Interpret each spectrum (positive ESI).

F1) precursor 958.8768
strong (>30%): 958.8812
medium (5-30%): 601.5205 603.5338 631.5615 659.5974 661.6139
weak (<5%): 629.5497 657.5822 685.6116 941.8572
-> Level 3: TG 58:3 | C61H112O6 | [M+NH4]+. Retention time: 665 s.
Fragment ions: 601.5205: C39H69O4+ | 603.5338: C39H71O4+ | 629.5497: C41H73O4+ | 657.5822: C43H77O4+ | 659.5974: C43H79O4+ | 661.6139: C43H81O4+ | 685.6116: C45H81O4+ | 941.8572: C61H113O6+ loss of NH3 | 958.8812: C61H116NO6+ precursor

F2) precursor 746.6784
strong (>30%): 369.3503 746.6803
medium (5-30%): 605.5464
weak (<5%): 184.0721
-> [M+NH4]+ of CE 24:4, C51H84O2 (rule-based lipid annotation). Retention time: 666 s.
Fragment ions: 369.3503: C27H45+ | 746.6803: C51H88NO2+ precursor

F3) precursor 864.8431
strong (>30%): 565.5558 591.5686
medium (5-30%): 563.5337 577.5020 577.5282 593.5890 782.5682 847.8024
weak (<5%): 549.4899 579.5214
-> Ion formula probably C55H110NO5+. Retention time: 672 s.
Fragment ions: 565.5558: C37H73O3+ | 591.5686: C39H75O3+ | 593.5890: C39H77O3+

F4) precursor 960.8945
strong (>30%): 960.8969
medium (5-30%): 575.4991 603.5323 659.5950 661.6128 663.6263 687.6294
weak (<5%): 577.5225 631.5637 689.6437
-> Level 3: TG 58:2 | C61H114O6 | [M+NH4]+. Sum composition; the individual chains are not resolved. Retention time: 677 s.
Fragment ions: 603.5323: C39H71O4+ | 631.5637: C41H75O4+ | 659.5950: C43H79O4+ | 661.6128: C43H81O4+ | 663.6263: C43H83O4+ | 687.6294: C45H83O4+ | 689.6437: C45H85O4+ | 960.8969: C61H118NO6+ precursor

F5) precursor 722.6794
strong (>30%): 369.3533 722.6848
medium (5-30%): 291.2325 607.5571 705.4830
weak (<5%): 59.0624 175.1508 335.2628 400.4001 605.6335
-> Level 3: CE 22:2 | C49H84O2 | [M+NH4]+. Double-bond position and branching are not determined. Retention time: 680 s.
Fragment ions: 291.2325: C19H31O2+ | 369.3533: C27H45+ | 722.6848: C49H88NO2+ precursor

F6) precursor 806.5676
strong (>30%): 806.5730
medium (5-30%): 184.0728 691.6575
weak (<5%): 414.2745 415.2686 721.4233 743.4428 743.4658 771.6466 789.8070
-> Level 3: PC 38:6 | C46H80NO8P | [M+H]+. Sum composition; the individual chains are not resolved. Retention time: 683 s.
Fragment ions: 184.0728: C5H15NO4P+ | 806.5730: C46H81NO8P+ precursor

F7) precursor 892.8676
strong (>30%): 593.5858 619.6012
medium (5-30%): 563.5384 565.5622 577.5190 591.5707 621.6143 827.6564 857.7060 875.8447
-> Ion formula probably C57H114NO5+. Retention time: 686 s.
Fragment ions: 563.5384: C37H71O3+ | 591.5707: C39H75O3+ | 593.5858: C39H77O3+ | 619.6012: C41H79O3+ | 875.8447: C57H111O5+ loss of NH3

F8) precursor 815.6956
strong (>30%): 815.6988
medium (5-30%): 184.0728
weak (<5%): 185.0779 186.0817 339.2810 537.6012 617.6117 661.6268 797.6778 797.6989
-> [M+H]+ of SM 42:1;O2, C47H95N2O6P (rule-based lipid annotation). Retention time: 693 s.
Fragment ions: 184.0728: C5H15NO4P+ | 815.6988: C47H96N2O6P+ precursor

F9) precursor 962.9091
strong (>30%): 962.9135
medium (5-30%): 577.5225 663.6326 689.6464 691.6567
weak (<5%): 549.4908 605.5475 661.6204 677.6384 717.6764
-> Level 3: TG 58:1 | C61H116O6 | [M+NH4]+. Only the total of carbons and double bonds is known. Retention time: 693 s.
Fragment ions: 549.4908: C35H65O4+ | 605.5475: C39H73O4+ | 689.6464: C45H85O4+ | 691.6567: C45H87O4+ | 717.6764: C47H89O4+ | 962.9135: C61H120NO6+ precursor

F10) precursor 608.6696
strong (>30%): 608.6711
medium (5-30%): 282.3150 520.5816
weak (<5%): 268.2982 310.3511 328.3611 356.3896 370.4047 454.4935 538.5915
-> Ion formula C41H86NO+; adduct and structure open. (p = 0.98). Retention time: 700 s.
Fragment ions: 282.3150: C19H40N+ | 370.4047: C24H52NO+ | 520.5816: C36H74N+ loss of C5H12O | 538.5915: C36H76NO+ loss of C5H10 | 608.6711: C41H86NO+ precursor

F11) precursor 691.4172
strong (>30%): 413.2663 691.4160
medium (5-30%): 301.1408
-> Ion formula C40H60NaO8+; adduct and structure open. (p = 0.90). Retention time: 700 s.
Fragment ions: 301.1408: C16H22NaO4+ | 691.4160: C40H60NaO8+ precursor

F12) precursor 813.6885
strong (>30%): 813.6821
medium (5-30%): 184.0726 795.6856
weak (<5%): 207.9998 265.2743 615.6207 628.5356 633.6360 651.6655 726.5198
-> [M+H]+ of SM 42:2;O2, C47H93N2O6P (rule-based lipid annotation). Retention time: 724 s.
Fragment ions: 184.0726: C5H15NO4P+ | 207.9998: C5H7NO6P+ | 633.6360: C46H81+ | 813.6821: C47H94N2O6P+ precursor

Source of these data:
Sample origin: Mus musculus
Run details: time: 24 weeks of age; strain: C57BL/6; treatment: high-fat diet; material: dorsal root ganglia
Study: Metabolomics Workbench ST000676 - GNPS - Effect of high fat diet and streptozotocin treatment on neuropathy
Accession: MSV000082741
